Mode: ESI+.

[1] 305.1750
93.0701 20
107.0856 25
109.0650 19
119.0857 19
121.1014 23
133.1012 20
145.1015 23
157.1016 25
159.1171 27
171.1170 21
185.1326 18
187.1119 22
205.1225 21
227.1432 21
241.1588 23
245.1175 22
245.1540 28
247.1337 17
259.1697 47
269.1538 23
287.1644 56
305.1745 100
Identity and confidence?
The ion is C18H25O4+. Confidence 1.00. RT = 533 s.
Annotated peaks: 93.0701 C7H9+; 107.0856 C8H11+ (C10H14O4 lost); 109.0650 C7H9O+ (C11H16O3 lost); 119.0857 C9H11+ (C9H14O4 lost); 157.1016 C12H13+ (C6H12O4 lost); 159.1171 C12H15+ (C6H10O4 lost); 171.1170 C13H15+ (C5H10O4 lost); 185.1326 C14H17+ (C4H8O4 lost); 187.1119 C13H15O+ (C5H10O3 lost); 205.1225 C13H17O2+ (C5H8O2 lost); 227.1432 C16H19O+ (C2H6O3 lost); 241.1588 C17H21O+ (CH2O2 + H2O lost); 245.1175 C15H17O3+ (C3H8O lost); 245.1540 C16H21O2+ (C2H4O2 lost); 247.1337 C15H19O3+ (C3H6O lost); 259.1697 C17H23O2+ (CH2O2 lost); 269.1538 C18H21O2+ (2 H2O lost); 287.1644 C18H23O3+ (H2O lost); 305.1745 precursor

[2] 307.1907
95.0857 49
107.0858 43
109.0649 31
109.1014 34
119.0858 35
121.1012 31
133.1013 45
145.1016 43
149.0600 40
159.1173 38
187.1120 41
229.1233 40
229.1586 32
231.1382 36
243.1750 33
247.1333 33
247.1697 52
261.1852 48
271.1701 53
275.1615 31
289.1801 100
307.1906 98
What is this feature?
The ion is C18H27O4+. Confidence 1.00. RT = 531 s.
Annotated peaks: 95.0857 C7H11+; 107.0858 C8H11+; 109.0649 C7H9O+ (C11H18O3 lost); 109.1014 C8H13+ (C10H14O4 lost); 119.0858 C9H11+ (C9H16O4 lost); 149.0600 C9H9O2+ (C9H18O2 lost); 159.1173 C12H15+ (C6H12O4 lost); 187.1120 C13H15O+ (C5H12O3 lost); 229.1233 C15H17O2+ (C3H10O2 lost); 229.1586 C16H21O+ (C2H6O3 lost); 231.1382 C15H19O2+ (C3H8O2 lost); 243.1750 C17H23O+ (CH2O2 + H2O lost); 247.1333 C15H19O3+ (C3H8O lost); 247.1697 C16H23O2+ (C2H4O2 lost); 261.1852 C17H25O2+ (CH2O2 lost); 271.1701 C18H23O2+ (2 H2O lost); 289.1801 C18H25O3+ (H2O lost); 307.1906 precursor

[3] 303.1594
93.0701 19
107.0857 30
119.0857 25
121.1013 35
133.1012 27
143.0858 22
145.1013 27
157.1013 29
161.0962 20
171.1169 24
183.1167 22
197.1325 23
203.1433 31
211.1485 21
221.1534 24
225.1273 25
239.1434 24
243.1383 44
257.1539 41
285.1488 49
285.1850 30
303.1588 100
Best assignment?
The ion is C18H23O4+. Confidence 1.00. RT = 533 s.
Annotated peaks: 93.0701 C7H9+; 107.0857 C8H11+ (C10H12O4 lost); 119.0857 C9H11+ (C9H12O4 lost); 143.0858 C11H11+ (C7H12O4 lost); 157.1013 C12H13+ (C6H10O4 lost); 161.0962 C11H13O+ (C7H10O3 lost); 171.1169 C13H15+ (C5H8O4 lost); 183.1167 C14H15+ (C4H8O4 lost); 197.1325 C15H17+ (C3H6O4 lost); 203.1433 C14H19O+ (C4H4O3 lost); 211.1485 C16H19+ (C2H4O4 lost); 221.1534 C14H21O2+ (C4H2O2 lost); 225.1273 C16H17O+ (C2H6O3 lost); 239.1434 C17H19O+ (CH2O2 + H2O lost); 243.1383 C16H19O2+ (C2H4O2 lost); 257.1539 C17H21O2+ (CH2O2 lost); 285.1488 C18H21O3+ (H2O lost); 303.1588 precursor

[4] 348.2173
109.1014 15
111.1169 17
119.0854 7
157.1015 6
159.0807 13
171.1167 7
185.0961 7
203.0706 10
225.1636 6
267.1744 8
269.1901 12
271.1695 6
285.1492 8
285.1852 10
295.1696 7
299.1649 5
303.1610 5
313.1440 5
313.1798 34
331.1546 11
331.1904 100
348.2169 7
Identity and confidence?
C20H30NO4+; most likely C20H26O4 as [M+NH4]+. No structure assigned. Confidence 0.98. RT = 531 s.
Annotated peaks: 109.1014 C8H13+; 111.1169 C8H15+; 119.0854 C9H11+; 157.1015 C12H13+ (C8H17NO4 lost); 159.0807 C11H11O+ (C9H19NO3 lost); 171.1167 C13H15+ (C7H15NO4 lost); 185.0961 C13H13O+ (C7H17NO3 lost); 203.0706 C12H11O3+ (C8H19NO lost); 225.1636 C17H21+ (C3H9NO4 lost); 267.1744 C19H23O+ (CH7NO3 lost); 269.1901 C19H25O+ (CH5NO3 lost); 271.1695 C18H23O2+ (C2H7NO2 lost); 285.1492 C18H21O3+ (C2H9NO lost); 285.1852 C19H25O2+ (CH5NO2 lost); 295.1696 C20H23O2+ (2 H2O + NH3 lost); 299.1649 C19H23O3+ (CH7NO lost); 313.1798 C20H25O3+ (H2O + NH3 lost); 331.1904 C20H27O4+ (NH3 lost); 348.2169 precursor

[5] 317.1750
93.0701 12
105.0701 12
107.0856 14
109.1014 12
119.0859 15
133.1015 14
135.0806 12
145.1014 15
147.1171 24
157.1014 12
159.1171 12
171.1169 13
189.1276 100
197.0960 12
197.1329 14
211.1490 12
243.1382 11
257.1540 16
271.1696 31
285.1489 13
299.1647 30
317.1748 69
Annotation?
The ion is C19H25O4+. Confidence 1.00. RT = 532 s.
Annotated peaks: 93.0701 C7H9+; 105.0701 C8H9+; 107.0856 C8H11+; 109.1014 C8H13+; 119.0859 C9H11+ (C10H14O4 lost); 147.1171 C11H15+ (C8H10O4 lost); 157.1014 C12H13+ (C7H12O4 lost); 159.1171 C12H15+ (C7H10O4 lost); 171.1169 C13H15+ (C6H10O4 lost); 189.1276 C13H17O+ (C6H8O3 lost); 197.0960 C14H13O+ (C5H12O3 lost); 197.1329 C15H17+ (C4H8O4 lost); 211.1490 C16H19+ (C3H6O4 lost); 243.1382 C16H19O2+ (C3H6O2 lost); 257.1540 C17H21O2+ (C2H4O2 lost); 271.1696 C18H23O2+ (CH2O2 lost); 285.1489 C18H21O3+ (CH4O lost); 299.1647 C19H23O3+ (H2O lost); 317.1748 precursor

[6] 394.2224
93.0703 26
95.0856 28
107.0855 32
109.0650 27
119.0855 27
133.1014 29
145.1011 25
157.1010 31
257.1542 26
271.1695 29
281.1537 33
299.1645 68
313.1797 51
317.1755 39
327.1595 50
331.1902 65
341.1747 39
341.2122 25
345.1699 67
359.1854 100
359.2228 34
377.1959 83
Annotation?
C21H32NO6+; most likely C21H28O6 as [M+NH4]+. No structure assigned. Confidence 0.94. RT = 534 s.
Annotated peaks: 93.0703 C7H9+; 95.0856 C7H11+; 107.0855 C8H11+; 109.0650 C7H9O+; 119.0855 C9H11+; 157.1010 C12H13+; 257.1542 C17H21O2+ (C4H11NO4 lost); 271.1695 C18H23O2+ (C3H9NO4 lost); 281.1537 C19H21O2+ (C2H11NO4 lost); 299.1645 C19H23O3+ (C2H9NO3 lost); 313.1797 C20H25O3+ (CH7NO3 lost); 317.1755 C19H25O4+ (C2H7NO2 lost); 327.1595 C20H23O4+ (CH9NO2 lost); 331.1902 C20H27O4+ (CH5NO2 lost); 341.1747 C21H25O4+ (2 H2O + NH3 lost); 345.1699 C20H25O5+ (CH7NO lost); 359.1854 C21H27O5+ (H2O + NH3 lost); 377.1959 C21H29O6+ (NH3 lost)

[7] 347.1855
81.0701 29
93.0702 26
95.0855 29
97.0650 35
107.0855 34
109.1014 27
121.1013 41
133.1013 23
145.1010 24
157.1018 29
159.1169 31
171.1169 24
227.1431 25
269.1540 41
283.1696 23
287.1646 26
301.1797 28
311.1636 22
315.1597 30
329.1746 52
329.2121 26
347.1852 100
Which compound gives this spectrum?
The ion is C20H27O5+. Confidence 1.00. RT = 534 s.
Annotated peaks: 81.0701 C6H9+; 93.0702 C7H9+; 95.0855 C7H11+; 97.0650 C6H9O+; 107.0855 C8H11+; 109.1014 C8H13+; 157.1018 C12H13+ (C8H14O5 lost); 159.1169 C12H15+ (C8H12O5 lost); 171.1169 C13H15+ (C7H12O5 lost); 227.1431 C16H19O+ (C4H8O4 lost); 269.1540 C18H21O2+ (C2H6O3 lost); 283.1696 C19H23O2+ (CH2O2 + H2O lost); 287.1646 C18H23O3+ (C2H4O2 lost); 301.1797 C19H25O3+ (CH2O2 lost); 311.1636 C20H23O3+ (2 H2O lost); 315.1597 C19H23O4+ (CH4O lost); 329.1746 C20H25O4+ (H2O lost); 347.1852 precursor

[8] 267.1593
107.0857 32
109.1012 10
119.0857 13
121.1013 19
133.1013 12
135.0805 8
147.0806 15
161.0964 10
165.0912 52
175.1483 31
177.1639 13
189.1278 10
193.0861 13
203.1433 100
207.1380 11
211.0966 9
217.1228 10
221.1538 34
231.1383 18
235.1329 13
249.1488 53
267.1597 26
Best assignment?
The ion is C15H23O4+. Confidence 1.00. RT = 533 s.
Annotated peaks: 107.0857 C8H11+ (C7H12O4 lost); 109.1012 C8H13+ (C7H10O4 lost); 119.0857 C9H11+ (C6H12O4 lost); 147.0806 C10H11O+ (C5H12O3 lost); 161.0964 C11H13O+ (C4H10O3 lost); 165.0912 C10H13O2+ (C5H10O2 lost); 175.1483 C13H19+ (C2H4O4 lost); 177.1639 C13H21+ (C2H2O4 lost); 189.1278 C13H17O+ (C2H6O3 lost); 193.0861 C11H13O3+ (C4H10O lost); 203.1433 C14H19O+ (CH2O2 + H2O lost); 207.1380 C13H19O2+ (C2H4O2 lost); 211.0966 C11H15O4+ (C4H8 lost); 217.1228 C14H17O2+ (CH6O2 lost); 221.1538 C14H21O2+ (CH2O2 lost); 231.1383 C15H19O2+ (2 H2O lost); 235.1329 C14H19O3+ (CH4O lost); 249.1488 C15H21O3+ (H2O lost); 267.1597 precursor

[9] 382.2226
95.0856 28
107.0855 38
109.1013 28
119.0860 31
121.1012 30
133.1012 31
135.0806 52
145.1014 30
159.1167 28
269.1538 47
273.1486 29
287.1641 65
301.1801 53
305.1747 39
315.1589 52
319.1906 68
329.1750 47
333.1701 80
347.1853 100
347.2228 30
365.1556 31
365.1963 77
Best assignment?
The ion is C20H32NO6+. Confidence 1.00. RT = 532 s.
Annotated peaks: 95.0856 C7H11+; 107.0855 C8H11+; 109.1013 C8H13+; 119.0860 C9H11+; 159.1167 C12H15+; 269.1538 C18H21O2+ (C2H11NO4 lost); 273.1486 C17H21O3+ (C3H11NO3 lost); 287.1641 C18H23O3+ (C2H9NO3 lost); 301.1801 C19H25O3+ (CH7NO3 lost); 305.1747 C18H25O4+ (C2H7NO2 lost); 315.1589 C19H23O4+ (CH9NO2 lost); 319.1906 C19H27O4+ (CH5NO2 lost); 329.1750 C20H25O4+ (2 H2O + NH3 lost); 333.1701 C19H25O5+ (CH7NO lost); 347.1853 C20H27O5+ (H2O + NH3 lost); 365.1963 C20H29O6+ (NH3 lost)

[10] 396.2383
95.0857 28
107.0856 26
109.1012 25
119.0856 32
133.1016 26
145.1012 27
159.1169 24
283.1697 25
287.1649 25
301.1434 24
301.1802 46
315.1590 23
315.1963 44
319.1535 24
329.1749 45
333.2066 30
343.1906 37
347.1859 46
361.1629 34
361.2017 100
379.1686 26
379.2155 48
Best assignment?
C21H34NO6+; most likely C21H30O6 as [M+NH4]+. No structure assigned. Confidence 0.98. RT = 530 s.
Annotated peaks: 95.0857 C7H11+; 107.0856 C8H11+; 109.1012 C8H13+; 119.0856 C9H11+; 159.1169 C12H15+; 283.1697 C19H23O2+ (C2H11NO4 lost); 287.1649 C18H23O3+ (C3H11NO3 lost); 301.1434 C18H21O4+ (C3H13NO2 lost); 301.1802 C19H25O3+ (C2H9NO3 lost); 315.1590 C19H23O4+ (C2H11NO2 lost); 315.1963 C20H27O3+ (CH7NO3 lost); 319.1535 C18H23O5+ (C3H11NO lost); 329.1749 C20H25O4+ (CH9NO2 lost); 333.2066 C20H29O4+ (CH5NO2 lost); 343.1906 C21H27O4+ (2 H2O + NH3 lost); 347.1859 C20H27O5+ (CH7NO lost); 361.2017 C21H29O5+ (H2O + NH3 lost)

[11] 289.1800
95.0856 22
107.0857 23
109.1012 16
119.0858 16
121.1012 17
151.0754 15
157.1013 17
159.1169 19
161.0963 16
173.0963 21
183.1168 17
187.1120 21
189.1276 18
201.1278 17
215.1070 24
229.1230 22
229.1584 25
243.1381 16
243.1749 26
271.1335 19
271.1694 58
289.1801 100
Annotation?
The ion is C18H25O3+. Confidence 0.99. RT = 529 s.
Annotated peaks: 95.0856 C7H11+ (C11H14O3 lost); 107.0857 C8H11+ (C10H14O3 lost); 109.1012 C8H13+ (C10H12O3 lost); 119.0858 C9H11+ (C9H14O3 lost); 151.0754 C9H11O2+ (C9H14O lost); 157.1013 C12H13+ (C6H12O3 lost); 159.1169 C12H15+ (C6H10O3 lost); 161.0963 C11H13O+ (C7H12O2 lost); 173.0963 C12H13O+ (C6H12O2 lost); 183.1168 C14H15+ (C4H10O3 lost); 187.1120 C13H15O+ (C5H10O2 lost); 189.1276 C13H17O+ (C5H8O2 lost); 201.1278 C14H17O+ (C4H8O2 lost); 215.1070 C14H15O2+ (C4H10O lost); 229.1230 C15H17O2+ (C3H8O lost); 229.1584 C16H21O+ (C2H4O2 lost); 243.1381 C16H19O2+ (C2H6O lost); 243.1749 C17H23O+ (CH2O2 lost); 271.1694 C18H23O2+ (H2O lost); 289.1801 precursor

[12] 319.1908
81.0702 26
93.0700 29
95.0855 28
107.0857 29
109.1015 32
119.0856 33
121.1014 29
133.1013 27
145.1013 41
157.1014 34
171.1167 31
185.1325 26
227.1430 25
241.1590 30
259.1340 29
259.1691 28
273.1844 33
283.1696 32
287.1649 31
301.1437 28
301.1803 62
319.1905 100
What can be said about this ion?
The ion is C19H27O4+. Confidence 1.00. RT = 530 s.
Annotated peaks: 81.0702 C6H9+; 93.0700 C7H9+; 95.0855 C7H11+; 107.0857 C8H11+; 109.1015 C8H13+; 119.0856 C9H11+; 157.1014 C12H13+ (C7H14O4 lost); 171.1167 C13H15+ (C6H12O4 lost); 185.1325 C14H17+ (C5H10O4 lost); 227.1430 C16H19O+ (C3H8O3 lost); 241.1590 C17H21O+ (C2H6O3 lost); 259.1340 C16H19O3+ (C3H8O lost); 259.1691 C17H23O2+ (C2H4O2 lost); 273.1844 C18H25O2+ (CH2O2 lost); 283.1696 C19H23O2+ (2 H2O lost); 287.1649 C18H23O3+ (CH4O lost); 301.1803 C19H25O3+ (H2O lost); 319.1905 precursor

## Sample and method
Source given for the study: Ocean Environmental Samples
Instrument: Q Exactive
This injection: method: Q Exactive
Project: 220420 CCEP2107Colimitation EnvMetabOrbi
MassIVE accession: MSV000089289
